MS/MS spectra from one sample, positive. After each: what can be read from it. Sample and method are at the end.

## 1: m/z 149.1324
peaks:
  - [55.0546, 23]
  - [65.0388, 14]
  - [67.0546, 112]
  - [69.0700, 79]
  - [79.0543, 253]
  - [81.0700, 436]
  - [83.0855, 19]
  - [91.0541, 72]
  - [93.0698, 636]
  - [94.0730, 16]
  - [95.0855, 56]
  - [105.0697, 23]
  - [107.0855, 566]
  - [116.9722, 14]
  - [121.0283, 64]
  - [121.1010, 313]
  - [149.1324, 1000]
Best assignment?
The ion is C11H17+. tR 458 s.
Peak formulas, by exact mass: 67.0546 C5H7+ (C6H10 lost); 69.0700 C5H9+ (C6H8 lost); 79.0543 C6H7+ (C5H10 lost); 81.0700 C6H9+ (C5H8 lost); 91.0541 C7H7+ (C4H10 lost); 93.0698 C7H9+ (C4H8 lost); 95.0855 C7H11+ (C4H6 lost); 107.0855 C8H11+ (C3H6 lost); 121.1010 C9H13+ (C2H4 lost); 149.1324 C11H17+ precursor

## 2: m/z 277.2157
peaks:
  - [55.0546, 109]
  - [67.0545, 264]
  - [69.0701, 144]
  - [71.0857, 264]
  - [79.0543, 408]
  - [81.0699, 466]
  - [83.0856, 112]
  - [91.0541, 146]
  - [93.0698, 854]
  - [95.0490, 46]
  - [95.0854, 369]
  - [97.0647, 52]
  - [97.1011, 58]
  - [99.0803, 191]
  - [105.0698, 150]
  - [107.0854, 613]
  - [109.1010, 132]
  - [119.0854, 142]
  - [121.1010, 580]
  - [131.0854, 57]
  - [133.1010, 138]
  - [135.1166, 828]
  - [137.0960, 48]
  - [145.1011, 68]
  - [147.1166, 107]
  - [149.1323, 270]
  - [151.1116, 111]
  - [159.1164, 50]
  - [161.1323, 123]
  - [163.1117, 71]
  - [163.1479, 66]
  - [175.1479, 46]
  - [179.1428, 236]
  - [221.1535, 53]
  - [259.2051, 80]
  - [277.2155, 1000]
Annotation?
The ion is C18H29O2+. May be an in-source fragment. tR 446 s.
Peak formulas, by exact mass: 55.0546 C4H7+; 67.0545 C5H7+; 69.0701 C5H9+; 71.0857 C5H11+; 79.0543 C6H7+; 81.0699 C6H9+; 83.0856 C6H11+; 91.0541 C7H7+; 93.0698 C7H9+; 95.0490 C6H7O+; 95.0854 C7H11+; 97.0647 C6H9O+; 97.1011 C7H13+; 99.0803 C6H11O+; 105.0698 C8H9+; 107.0854 C8H11+; 109.1010 C8H13+; 119.0854 C9H11+; 121.1010 C9H13+; 131.0854 C10H11+; 133.1010 C10H13+; 135.1166 C10H15+; 137.0960 C9H13O+; 145.1011 C11H13+; 147.1166 C11H15+; 149.1323 C11H17+; 151.1116 C10H15O+; 159.1164 C12H15+; 161.1323 C12H17+; 163.1117 C11H15O+; 163.1479 C12H19+; 175.1479 C13H19+; 179.1428 C12H19O+ (C6H10O lost); 221.1535 C14H21O2+ (C4H8 lost); 259.2051 C18H27O+ (H2O lost); 277.2155 C18H29O2+ precursor

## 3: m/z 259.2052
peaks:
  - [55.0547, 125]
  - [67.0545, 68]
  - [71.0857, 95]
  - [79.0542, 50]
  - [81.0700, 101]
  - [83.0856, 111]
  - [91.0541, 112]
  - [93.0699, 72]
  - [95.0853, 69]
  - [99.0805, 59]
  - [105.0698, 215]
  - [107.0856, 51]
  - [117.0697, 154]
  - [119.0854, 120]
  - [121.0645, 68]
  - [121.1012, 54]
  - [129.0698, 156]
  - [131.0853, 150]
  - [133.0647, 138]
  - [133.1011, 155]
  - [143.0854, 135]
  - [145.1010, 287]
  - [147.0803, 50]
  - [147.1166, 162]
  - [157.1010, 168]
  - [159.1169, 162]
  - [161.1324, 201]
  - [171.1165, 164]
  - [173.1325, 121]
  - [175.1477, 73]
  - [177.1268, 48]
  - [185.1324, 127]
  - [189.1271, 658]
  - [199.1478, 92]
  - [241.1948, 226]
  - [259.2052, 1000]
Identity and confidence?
The ion is C18H27O+. tR 447 s.
Peak formulas, by exact mass: 55.0547 C4H7+; 67.0545 C5H7+; 71.0857 C5H11+; 79.0542 C6H7+; 81.0700 C6H9+; 83.0856 C6H11+; 91.0541 C7H7+; 93.0699 C7H9+; 95.0853 C7H11+; 99.0805 C6H11O+; 105.0698 C8H9+; 107.0856 C8H11+; 117.0697 C9H9+; 119.0854 C9H11+; 121.0645 C8H9O+; 121.1012 C9H13+; 129.0698 C10H9+; 131.0853 C10H11+; 133.0647 C9H9O+; 133.1011 C10H13+; 143.0854 C11H11+; 145.1010 C11H13+; 147.0803 C10H11O+; 147.1166 C11H15+; 157.1010 C12H13+; 159.1169 C12H15+; 161.1324 C12H17+ (C6H10O lost); 171.1165 C13H15+ (C5H12O lost); 173.1325 C13H17+ (C5H10O lost); 175.1477 C13H19+ (C5H8O lost); 177.1268 C12H17O+ (C6H10 lost); 185.1324 C14H17+ (C4H10O lost); 189.1271 C13H17O+ (C5H10 lost); 199.1478 C15H19+ (C3H8O lost); 241.1948 C18H25+ (H2O lost); 259.2052 C18H27O+ precursor

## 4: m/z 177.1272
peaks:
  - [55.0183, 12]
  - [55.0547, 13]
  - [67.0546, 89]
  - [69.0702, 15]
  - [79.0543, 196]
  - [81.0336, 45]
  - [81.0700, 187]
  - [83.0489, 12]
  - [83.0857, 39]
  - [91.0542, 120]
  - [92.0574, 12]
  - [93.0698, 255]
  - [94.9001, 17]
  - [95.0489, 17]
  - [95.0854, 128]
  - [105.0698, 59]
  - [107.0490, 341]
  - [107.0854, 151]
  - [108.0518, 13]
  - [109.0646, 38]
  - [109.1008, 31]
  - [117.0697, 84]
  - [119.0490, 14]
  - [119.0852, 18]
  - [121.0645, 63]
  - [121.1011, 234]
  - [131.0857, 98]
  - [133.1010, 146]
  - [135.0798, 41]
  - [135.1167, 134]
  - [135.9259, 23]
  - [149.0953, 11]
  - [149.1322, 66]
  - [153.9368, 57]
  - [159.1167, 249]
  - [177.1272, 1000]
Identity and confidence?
The ion is C12H17O+. tR 441 s.
Peak formulas, by exact mass: 67.0546 C5H7+; 69.0702 C5H9+; 79.0543 C6H7+ (C6H10O lost); 81.0336 C5H5O+ (C7H12 lost); 81.0700 C6H9+ (C6H8O lost); 83.0857 C6H11+ (C6H6O lost); 91.0542 C7H7+ (C5H10O lost); 93.0698 C7H9+ (C5H8O lost); 95.0489 C6H7O+ (C6H10 lost); 95.0854 C7H11+ (C5H6O lost); 105.0698 C8H9+ (C4H8O lost); 107.0490 C7H7O+ (C5H10 lost); 107.0854 C8H11+ (C4H6O lost); 109.0646 C7H9O+ (C5H8 lost); 109.1008 C8H13+ (C4H4O lost); 117.0697 C9H9+ (C3H8O lost); 119.0490 C8H7O+ (C4H10 lost); 119.0852 C9H11+ (C3H6O lost); 121.0645 C8H9O+ (C4H8 lost); 121.1011 C9H13+ (C3H4O lost); 131.0857 C10H11+ (C2H6O lost); 133.1010 C10H13+ (C2H4O lost); 135.0798 C9H11O+ (C3H6 lost); 135.1167 C10H15+ (C2H2O lost); 149.1322 C11H17+ (CO lost); 159.1167 C12H15+ (H2O lost); 177.1272 C12H17O+ precursor

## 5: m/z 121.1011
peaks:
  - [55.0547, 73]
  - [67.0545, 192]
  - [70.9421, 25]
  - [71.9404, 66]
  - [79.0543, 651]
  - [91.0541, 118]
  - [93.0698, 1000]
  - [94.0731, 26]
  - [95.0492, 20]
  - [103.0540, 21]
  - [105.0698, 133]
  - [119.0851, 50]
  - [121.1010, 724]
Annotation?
The ion is C9H13+. tR 459 s.
Peak formulas, by exact mass: 55.0547 C4H7+ (C5H6 lost); 67.0545 C5H7+ (C4H6 lost); 79.0543 C6H7+ (C3H6 lost); 91.0541 C7H7+ (C2H6 lost); 93.0698 C7H9+ (C2H4 lost); 105.0698 C8H9+ (CH4 lost); 121.1010 C9H13+ precursor

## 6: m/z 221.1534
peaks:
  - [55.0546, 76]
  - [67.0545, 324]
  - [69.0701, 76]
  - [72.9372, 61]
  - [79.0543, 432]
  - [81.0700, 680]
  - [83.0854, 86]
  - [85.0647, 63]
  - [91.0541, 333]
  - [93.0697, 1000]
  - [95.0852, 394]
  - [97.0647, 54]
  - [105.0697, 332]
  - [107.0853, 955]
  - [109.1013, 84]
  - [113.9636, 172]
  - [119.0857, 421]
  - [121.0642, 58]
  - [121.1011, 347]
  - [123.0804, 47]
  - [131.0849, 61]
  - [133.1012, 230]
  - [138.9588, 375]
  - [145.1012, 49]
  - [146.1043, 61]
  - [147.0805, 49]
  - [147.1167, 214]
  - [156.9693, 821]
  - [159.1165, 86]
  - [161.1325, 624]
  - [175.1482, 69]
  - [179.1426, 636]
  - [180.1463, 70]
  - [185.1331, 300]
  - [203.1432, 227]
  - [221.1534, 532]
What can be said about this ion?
The ion is C14H21O2+. tR 448 s.
Peak formulas, by exact mass: 55.0546 C4H7+; 67.0545 C5H7+; 69.0701 C5H9+; 79.0543 C6H7+; 81.0700 C6H9+; 83.0854 C6H11+; 85.0647 C5H9O+; 91.0541 C7H7+; 93.0697 C7H9+; 95.0852 C7H11+; 97.0647 C6H9O+; 105.0697 C8H9+; 107.0853 C8H11+; 109.1013 C8H13+; 119.0857 C9H11+; 121.0642 C8H9O+; 121.1011 C9H13+; 123.0804 C8H11O+ (C6H10O lost); 131.0849 C10H11+ (C4H10O2 lost); 133.1012 C10H13+ (C4H8O2 lost); 145.1012 C11H13+ (C3H8O2 lost); 147.0805 C10H11O+ (C4H10O lost); 147.1167 C11H15+ (C3H6O2 lost); 159.1165 C12H15+ (C2H6O2 lost); 161.1325 C12H17+ (C2H4O2 lost); 175.1482 C13H19+ (CH2O2 lost); 179.1426 C12H19O+ (C2H2O lost); 185.1331 C14H17+ (2 H2O lost); 203.1432 C14H19O+ (H2O lost); 221.1534 C14H21O2+ precursor

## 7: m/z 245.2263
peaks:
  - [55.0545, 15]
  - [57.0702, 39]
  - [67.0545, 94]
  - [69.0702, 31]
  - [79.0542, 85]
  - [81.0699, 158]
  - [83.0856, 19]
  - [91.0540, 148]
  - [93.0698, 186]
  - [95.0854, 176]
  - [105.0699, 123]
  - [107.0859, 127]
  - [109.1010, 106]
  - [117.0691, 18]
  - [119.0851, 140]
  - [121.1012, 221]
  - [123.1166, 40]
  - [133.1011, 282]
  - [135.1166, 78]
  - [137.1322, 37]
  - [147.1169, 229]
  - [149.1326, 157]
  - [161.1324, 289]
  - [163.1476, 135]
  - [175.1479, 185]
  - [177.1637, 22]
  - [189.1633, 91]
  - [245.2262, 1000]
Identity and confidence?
The ion is C18H29+. May be an in-source fragment. tR 461 s.
Peak formulas, by exact mass: 55.0545 C4H7+; 57.0702 C4H9+; 67.0545 C5H7+; 69.0702 C5H9+; 79.0542 C6H7+; 81.0699 C6H9+; 83.0856 C6H11+; 91.0540 C7H7+; 93.0698 C7H9+; 95.0854 C7H11+; 105.0699 C8H9+; 107.0859 C8H11+; 109.1010 C8H13+; 117.0691 C9H9+; 119.0851 C9H11+; 121.1012 C9H13+; 123.1166 C9H15+; 133.1011 C10H13+; 135.1166 C10H15+; 137.1322 C10H17+; 147.1169 C11H15+ (C7H14 lost); 149.1326 C11H17+ (C7H12 lost); 161.1324 C12H17+ (C6H12 lost); 163.1476 C12H19+ (C6H10 lost); 175.1479 C13H19+ (C5H10 lost); 177.1637 C13H21+ (C5H8 lost); 189.1633 C14H21+ (C4H8 lost); 245.2262 C18H29+ precursor

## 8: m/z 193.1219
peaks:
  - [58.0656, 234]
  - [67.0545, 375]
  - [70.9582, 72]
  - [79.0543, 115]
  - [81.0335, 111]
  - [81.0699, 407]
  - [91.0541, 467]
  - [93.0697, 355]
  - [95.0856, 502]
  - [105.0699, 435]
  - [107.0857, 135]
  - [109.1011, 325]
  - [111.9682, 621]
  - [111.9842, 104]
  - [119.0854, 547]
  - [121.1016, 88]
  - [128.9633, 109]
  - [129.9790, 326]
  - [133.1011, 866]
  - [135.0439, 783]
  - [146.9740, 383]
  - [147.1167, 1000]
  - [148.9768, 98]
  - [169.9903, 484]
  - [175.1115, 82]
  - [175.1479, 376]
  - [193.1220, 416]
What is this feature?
The ion is C12H17O2+. tR 452 s.
Peak formulas, by exact mass: 67.0545 C5H7+; 79.0543 C6H7+; 81.0335 C5H5O+; 81.0699 C6H9+; 91.0541 C7H7+; 93.0697 C7H9+; 95.0856 C7H11+ (C5H6O2 lost); 105.0699 C8H9+ (C4H8O2 lost); 107.0857 C8H11+ (C4H6O2 lost); 109.1011 C8H13+ (C4H4O2 lost); 119.0854 C9H11+ (C3H6O2 lost); 121.1016 C9H13+ (C3H4O2 lost); 133.1011 C10H13+ (C2H4O2 lost); 135.0439 C8H7O2+ (C4H10 lost); 147.1167 C11H15+ (CH2O2 lost); 175.1115 C12H15O+ (H2O lost); 193.1220 C12H17O2+ precursor

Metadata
Species: Mus musculus
MS platform: Q Exactive
Study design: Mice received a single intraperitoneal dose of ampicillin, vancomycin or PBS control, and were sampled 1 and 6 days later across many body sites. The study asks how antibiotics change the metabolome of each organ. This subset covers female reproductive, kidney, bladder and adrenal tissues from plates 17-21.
Sex: female
Extract: methanol-water (1:1)
Method: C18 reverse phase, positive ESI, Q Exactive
Material: kidney
Data set: ABX 3D Mouse Plates 17-21
Repository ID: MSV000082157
